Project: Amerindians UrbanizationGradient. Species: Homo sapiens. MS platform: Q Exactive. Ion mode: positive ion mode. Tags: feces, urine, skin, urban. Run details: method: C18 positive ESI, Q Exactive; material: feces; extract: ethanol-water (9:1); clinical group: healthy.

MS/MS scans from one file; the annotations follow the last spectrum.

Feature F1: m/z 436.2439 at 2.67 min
strong (>30%): 166.0863 [C9H12NO2+] 418.2337 [C22H32N3O5+ (loss of H2O)]
medium (5-30%): 83.0857 [C6H11+] 84.0809 [C5H10N+] 122.0964 [C8H12N+] 126.0913 [C7H12NO+] 128.0706 [C6H10NO2+] 168.1019 [C9H14NO2+] 180.1019 [C10H14NO2+] 233.1285 [C13H17N2O2+] 275.1389 [C15H19N2O3+] 292.1162 [C15H18NO5+] 293.1495 [C15H21N2O4+] 358.2130 [C20H28N3O3+ (loss of C2H6O3)]
weak (<5%): 55.0547 [C4H7+] 70.0655 [C4H8N+] 80.0497 86.0965 116.0706 130.0861 148.0755 164.1071 167.0701 224.1286 247.1806 293.1856 400.2234 [C22H30N3O4+ (loss of 2 H2O)] 419.2383
Feature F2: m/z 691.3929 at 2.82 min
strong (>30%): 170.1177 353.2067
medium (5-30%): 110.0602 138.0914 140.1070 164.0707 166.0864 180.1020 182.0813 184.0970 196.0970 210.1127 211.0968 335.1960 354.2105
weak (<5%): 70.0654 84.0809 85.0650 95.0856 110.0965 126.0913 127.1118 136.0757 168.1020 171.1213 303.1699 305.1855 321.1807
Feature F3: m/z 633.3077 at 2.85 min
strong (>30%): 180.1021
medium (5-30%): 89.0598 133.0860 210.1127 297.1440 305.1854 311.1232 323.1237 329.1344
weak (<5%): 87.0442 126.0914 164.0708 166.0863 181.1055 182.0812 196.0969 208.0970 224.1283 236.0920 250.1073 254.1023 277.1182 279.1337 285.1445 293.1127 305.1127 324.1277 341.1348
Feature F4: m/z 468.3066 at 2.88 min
strong (>30%): 110.0714 [C5H8N3+] 156.0770 [C6H10N3O2+]
medium (5-30%): 468.3080 [C24H42N3O6+ precursor]
weak (<5%): 55.0548 71.0859 83.0605 83.0857 84.0810 95.0605 97.1013 99.0805 111.0743 125.0961 126.0915 157.0810 180.1021 182.0816 278.1859 304.2013 343.1662 344.1715 350.2082 404.2918 432.2867 450.2976
Feature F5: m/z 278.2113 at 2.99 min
strong (>30%): 178.1592 [C12H20N+] 278.2113 [C17H28NO2+ precursor]
medium (5-30%): 55.0548 [C4H7+] 101.0598 [C5H9O2+]
weak (<5%): 59.0497 67.0546 69.0703 81.0702 [C6H9+] 83.0494 [C5H7O+] 83.0857 [C6H11+] 84.0809 93.0700 [C7H9+] 95.0856 99.0804 107.0856 109.0649 109.1013 119.0854 121.1013 123.1169 [C9H15+] 126.0915 [C7H12NO+] 133.1014 139.1119 151.1120 179.1626 187.1330 223.1696 243.1591
Feature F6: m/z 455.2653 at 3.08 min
strong (>30%): 330.1812 [C18H24N3O3+] 455.2654 [C25H35N4O4+ precursor]
medium (5-30%): 135.0917 [C8H11N2+] 163.0867 [C9H11N2O+] 165.1024 [C9H13N2O+] 178.0863 [C10H12NO2+] 271.1439 [C16H19N2O2+] 288.1703 [C16H22N3O2+] 331.1843
weak (<5%): 55.0548 83.0857 108.0808 123.0917 126.0914 134.0965 151.0866 160.0758 179.0809 180.1018 212.1312 214.1339 225.1384 270.1599 289.1763 312.1700
Feature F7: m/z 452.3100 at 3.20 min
strong (>30%): 110.0713 [C5H8N3+] 156.0769 [C6H10N3O2+] 452.3126 [C24H42N3O5+ precursor]
medium (5-30%): 83.0857 [C6H11+] 95.0604 [C5H7N2+] 95.0856 [C7H11+] 126.0914 180.1020 325.1540 326.1573
weak (<5%): 55.0548 [C4H7+] 67.0546 [C5H7+] 69.0702 [C5H9+] 81.0701 [C6H9+] 83.0605 [C4H7N2+] 84.0809 93.0700 [C7H9+] 107.0853 [C8H11+] 109.1012 [C8H13+] 112.0871 [C5H10N3+] 133.0646 135.1168 141.0657 166.0861 279.2319 309.1229 327.1632 406.3063
Feature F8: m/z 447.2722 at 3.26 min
strong (>30%): 83.0857 [C6H11+] 99.0441 [C5H7O2+] 107.0855 [C8H11+] 119.0855 [C9H11+] 121.1012 133.1012 [C10H13+] 145.1013 [C11H13+] 173.0962 [C12H13O+] 173.1324 [C13H17+] 191.1067 [C12H15O2+] 233.1535 [C15H21O2+] 245.1535 [C16H21O2+] 247.1693 [C16H23O2+] 309.1847 351.2324 [C24H31O2+ (loss of C2H8O4)] 365.2477 [C25H33O2+ (loss of CH6O4)] 369.2438 [C24H33O3+ (loss of C2H6O3)] 383.2580 [C25H35O3+ (loss of CH2O2 + H2O)] 387.2537 [C24H35O4+ (loss of C2H4O2)] 393.2424 [C26H33O3+ (loss of 3 H2O)] 411.2531 [C26H35O4+ (loss of 2 H2O)] 429.2633 [C26H37O5+ (loss of H2O)]
medium (5-30%): 147.1168 [C11H15+] 149.0961 [C10H13O+] 159.1170 [C12H15+] 185.1323 [C14H17+] 187.1479 [C14H19+] 295.1684
Feature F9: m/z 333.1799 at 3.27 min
strong (>30%): 257.1647 [C16H21N2O+ (loss of C2H4O3)] 333.1806 [C18H25N2O4+ precursor]
medium (5-30%): 120.0808 [C8H10N+] 162.0914 [C10H12NO+] 243.1489 [C15H19N2O+ (loss of C3H6O3)] 245.1283 [C14H17N2O2+ (loss of C4H8O2)] 258.1682 260.1515 301.1540 [C17H21N2O3+ (loss of CH4O)] 302.1612 [C17H22N2O3+•]
weak (<5%): 134.0963 174.0912 213.1019 227.1179 228.1254 229.1340 240.1404 241.1333 242.1411 255.1492 261.1586 283.1436 286.1307 287.1383 303.1673 315.1689
Feature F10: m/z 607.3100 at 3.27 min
strong (>30%): 180.1019 [C10H14NO2+] 257.1646 [C16H21N2O+] 301.1540 [C17H21N2O3+] 303.1695 [C17H23N2O3+]
medium (5-30%): 124.0757 [C7H10NO+] 134.0963 [C9H12N+] 164.0706 [C9H10NO2+] 166.0863 [C9H12NO2+] 257.1284 [C15H17N2O2+] 286.1301 [C13H20NO6+] 287.1383 [C16H19N2O3+] 299.1384 [C17H19N2O3+] 302.1575 315.1333 [C17H19N2O4+] 317.1493 [C17H21N2O4+] 359.1600 [C19H23N2O5+] 410.2074 [C23H28N3O4+] 482.2283 [C26H32N3O6+] 484.2438 [C26H34N3O6+] 607.3125 [C33H43N4O7+ precursor]
weak (<5%): 181.1052 182.0812 [C9H12NO3+] 273.1230 [C15H17N2O3+] 273.1593 288.1438 316.1353 422.2054 464.2184
Feature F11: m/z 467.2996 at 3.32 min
strong (>30%): 81.0700 [C6H9+] 85.0649 [C5H9O+] 95.0855 [C7H11+] 113.0961 [C7H13O+] 123.1168 [C9H15+] 145.1012 [C11H13+] 159.1168 [C12H15+] 161.1325 [C12H17+] 171.1169 [C13H15+] 173.1325 [C13H17+] 187.1481 [C14H19+] 213.1635 [C16H21+] 233.1536 [C15H21O2+] 243.1378 [C16H19O2+] 301.2510 [C21H33O+] 313.2155 355.2271 [C23H31O3+] 361.2737 [C23H37O3+] 373.2373 [C23H33O4+ (loss of C3H10O3)]
medium (5-30%): 107.0856 [C8H11+] 109.1012 [C8H13+] 119.0855 [C9H11+] 121.1012 157.1013 [C12H13+] 185.1323 [C14H17+] 213.1277 [C15H17O+] 303.1586 431.2789 [C26H39O5+ (loss of 2 H2O)]
Feature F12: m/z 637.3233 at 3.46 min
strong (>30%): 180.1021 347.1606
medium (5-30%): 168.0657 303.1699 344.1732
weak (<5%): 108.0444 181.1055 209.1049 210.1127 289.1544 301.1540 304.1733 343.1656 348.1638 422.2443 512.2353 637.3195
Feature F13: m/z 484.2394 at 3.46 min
strong (>30%): 359.1604 [C19H23N2O5+]
medium (5-30%): 55.0548 [C4H7+] 83.0857 [C6H11+] 110.0714 [C5H8N3+] 126.0914 [C7H12NO+] 152.0707 [C8H10NO2+] 156.0769 [C6H10N3O2+] 180.1020 [C10H14NO2+] 271.1440 [C16H19N2O2+] 331.1650 [C18H23N2O4+] 360.1635
weak (<5%): 108.0807 110.0601 124.0759 125.0961 164.0708 166.0864 168.1022 178.0861 194.0813 [C10H12NO3+] 196.1086 281.1280 299.1384 303.1698 313.1545 332.1678 341.1501 438.2780
Feature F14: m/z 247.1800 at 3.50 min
strong (>30%): 122.0965 [C8H12N+] 247.1807 [C15H23N2O+ precursor]
medium (5-30%): 55.0548 [C4H7+] 83.0857 [C6H11+] 121.0887 126.0914 [C7H12NO+]
weak (<5%): 107.0729 108.0808 123.0999 124.0871 147.1170 229.1425
Feature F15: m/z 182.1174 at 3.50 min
strong (>30%): 122.0965 [C8H12N+ (loss of C2H4O2)] 182.1178 [C10H16NO2+ precursor]
medium (5-30%): 164.1072 [C10H14NO+ (loss of H2O)]
weak (<5%): 55.0184 95.0492 105.0699 108.0807 109.0888 110.0966 113.9637 119.0856 123.0440 123.0995 136.0757 136.1121 164.0706 165.0913
Feature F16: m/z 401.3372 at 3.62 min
strong (>30%): 72.0810 [C4H10N+] 126.0913 [C7H12NO+] 401.3375 [C22H45N2O4+ precursor]
medium (5-30%): 55.0547 [C4H7+] 73.0650 [C4H9O+] 81.0700 [C6H9+] 83.0857 [C6H11+] 95.0856 [C7H11+] 109.1013 [C8H13+] 180.1019 [C10H14NO2+] 267.2314 [C17H31O2+] 348.2898 [C22H38NO2+ (loss of 2 H2O + NH3)] 365.3168 [C22H41N2O2+ (loss of 2 H2O)] 366.3000 [C22H40NO3+ (loss of H2O + NH3)] 383.3271 [C22H43N2O3+ (loss of H2O)] 384.3094 [C22H42NO4+ (loss of NH3)]
weak (<5%): 67.0546 [C5H7+] 69.0702 [C5H9+] 70.0654 [C4H8N+] 93.0700 [C7H9+] 98.0600 [C5H8NO+] 107.0856 [C8H11+] 119.0855 [C9H11+] 121.1012 124.0757 [C7H10NO+] 168.1019 [C9H14NO2+] 242.1749 [C13H24NO3+] 266.2110
Feature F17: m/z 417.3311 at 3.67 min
strong (>30%): 70.0655 [C4H8N+] 334.2737 [C21H36NO2+ (loss of CH9NO3)] 399.3221 [C22H43N2O4+ (loss of H2O)] 417.3289 [C22H45N2O5+ precursor]
medium (5-30%): 55.0548 [C4H7+] 58.0656 [C3H8N+] 67.0546 [C5H7+] 81.0700 [C6H9+] 83.0857 [C6H11+] 93.0700 [C7H9+] 95.0856 [C7H11+] 107.0855 [C8H11+] 109.1012 [C8H13+] 114.0662 119.0855 [C9H11+] 121.1013 126.0914 [C7H12NO+] 133.1012 [C10H13+] 135.1167 147.1169 [C11H15+] 167.0703 [C9H11O3+] 168.1017 [C9H14NO2+] 180.1018 [C10H14NO2+] 181.0497 [C9H9O4+] 231.2110 316.2635 [C21H34NO+] 381.3130 [C22H41N2O3+ (loss of 2 H2O)] 400.3246
Feature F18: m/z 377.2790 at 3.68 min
strong (>30%): 72.0811 [C4H10N+] 342.2431 [C22H32NO2+ (loss of H2O + NH3)] 359.2695 [C22H35N2O2+ (loss of H2O)] 377.2804 [C22H37N2O3+ precursor]
medium (5-30%): 67.0546 [C5H7+] 70.0655 [C4H8N+] 79.0545 [C6H7+] 81.0701 [C6H9+] 93.0699 [C7H9+] 95.0855 [C7H11+] 107.0855 [C8H11+] 109.1012 [C8H13+] 119.0855 [C9H11+] 121.1012 126.0913 [C7H12NO+] 147.0805 [C10H11O+] 151.0755 [C9H11O2+] 163.0754 [C10H11O2+] 175.0755 [C11H11O2+] 201.0910 [C13H13O2+] 215.1071 225.1640 243.1743 [C17H23O+] 251.1469 253.1585 271.1692 288.1956 [C18H26NO2+ (loss of C4H11NO)] 360.2742
Feature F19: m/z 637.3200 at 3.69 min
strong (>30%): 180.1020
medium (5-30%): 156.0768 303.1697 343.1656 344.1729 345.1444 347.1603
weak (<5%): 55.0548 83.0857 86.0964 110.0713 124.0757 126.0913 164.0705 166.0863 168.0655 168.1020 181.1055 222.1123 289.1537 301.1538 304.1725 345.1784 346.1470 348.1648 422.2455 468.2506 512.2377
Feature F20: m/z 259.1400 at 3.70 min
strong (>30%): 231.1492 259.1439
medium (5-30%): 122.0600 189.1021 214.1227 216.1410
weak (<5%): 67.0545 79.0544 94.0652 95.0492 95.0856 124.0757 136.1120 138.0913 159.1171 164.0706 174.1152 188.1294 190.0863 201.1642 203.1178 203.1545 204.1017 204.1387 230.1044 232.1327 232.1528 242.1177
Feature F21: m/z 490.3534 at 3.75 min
strong (>30%): 273.2209 [C19H29O+] 430.3316 [C27H44NO3+ (loss of C2H4O2)] 490.3541 [C29H48NO5+ precursor]
medium (5-30%): 70.0655 [C4H8N+] 81.0700 [C6H9+] 93.0700 [C7H9+] 95.0855 [C7H11+] 100.0756 [C5H10NO+] 107.0855 [C8H11+] 109.1011 [C8H13+] 119.0855 [C9H11+] 121.0648 [C8H9O+] 121.1011 128.0706 [C6H10NO2+] 133.1012 [C10H13+] 135.1168 145.1012 [C11H13+] 147.1169 [C11H15+] 159.1169 [C12H15+] 161.0963 [C11H13O+] 161.1326 [C12H17+] 165.0911 [C10H13O2+] 180.1019 [C10H14NO2+] 255.2106 [C19H27+] 383.2944 [C26H39O2+] 412.3210 [C27H42NO2+ (loss of C2H6O3)] 431.3347 472.3447 [C29H46NO4+ (loss of H2O)]
Feature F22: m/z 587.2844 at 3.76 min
strong (>30%): 150.0914 [C9H12NO+] 180.1019 [C10H14NO2+] 390.1814 [C23H24N3O3+] 404.1971 [C24H26N3O3+] 444.1919 [C26H26N3O4+] 462.2022 [C26H28N3O5+] 463.2092 [C28H31O6+] 464.2175 [C26H30N3O5+] 587.2861 [C33H39N4O6+ precursor]
medium (5-30%): 83.0857 [C6H11+] 84.0809 [C5H10N+] 86.0966 [C5H12N+] 122.0964 [C8H12N+] 124.0757 [C7H10NO+] 126.0913 [C7H12NO+] 136.0755 [C8H10NO+] 189.1020 [C11H13N2O+] 201.1235 [C9H17N2O3+] 275.1750 [C16H23N2O2+] 285.1230 [C16H17N2O3+] 297.1231 [C17H17N2O3+] 331.1675 344.1742 [C22H22N3O+] 447.1918 [C26H27N2O5+] 448.1871 [C25H26N3O5+]
weak (<5%): 164.0708 [C9H10NO2+] 267.1125 [C16H15N2O2+] 299.1382 [C17H19N2O3+]

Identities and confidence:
F1 (436.2439): C22H34N3O6+; most likely C22H33N3O6 as [M+H]+. No structure assigned.
F2 (691.3929): No annotation.
F3 (633.3077): No annotation.
F4 (468.3066): C24H42N3O6+; most likely C24H41N3O6 as [M+H]+. No structure assigned. Likely class: Carboxylic acids and derivatives.
F5 (278.2113): Ion formula C17H28NO2+; adduct and structure open.
F6 (455.2653): Ion formula C25H35N4O4+; adduct and structure open.
F7 (452.3100): Level 3: related to the [M+H-H2O]+ ion of His-CA, CC(CCC(=O)NC(Cc1c[nH]cn1)C(=O)O)C1CCC2C3C(O)CC4CC(O)CCC4(C)C3CC(O)C12C, with -C6H4 (-76.0313 Da). 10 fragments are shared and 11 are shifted. Ion formula C24H42N3O5+. Treat the relationship as a lead only.
F8 (447.2722): Ion formula C26H39O6+; adduct and structure open.
F9 (333.1799): C18H25N2O4+; most likely C18H24N2O4 as [M+H]+. No structure assigned.
F10 (607.3100): C33H43N4O7+; most likely C33H42N4O7 as [M+H]+. No structure assigned. Likely class: Tetrapyrroles and derivatives.
F11 (467.2996): Ion formula C26H43O7+; adduct and structure open.
F12 (637.3233): No confident match or formula.
F13 (484.2394): Ion formula C26H34N3O6+; adduct and structure open. Likely class: Tetrapyrroles and derivatives.
F14 (247.1800): Ion formula C15H23N2O+; adduct and structure open.
F15 (182.1174): Ion formula C10H16NO2+; adduct and structure open.
F16 (401.3372): C22H45N2O4+; most likely C22H44N2O4 as [M+H]+. No structure assigned.
F17 (417.3311): Formula C22H44N2O5 ([M+H]+), rings plus double bonds: 2. No structure assigned.
F18 (377.2790): C22H37N2O3+; most likely C22H36N2O3 as [M+H]+. No structure assigned.
F19 (637.3200): Not annotated.
F20 (259.1400): Unassigned.
F21 (490.3534): Ion formula C29H48NO5+; adduct and structure open. Likely class: Steroids and steroid derivatives.
F22 (587.2844): C33H39N4O6+; most likely C33H38N4O6 as [M+H]+. No structure assigned. Likely class: Tetrapyrroles and derivatives.
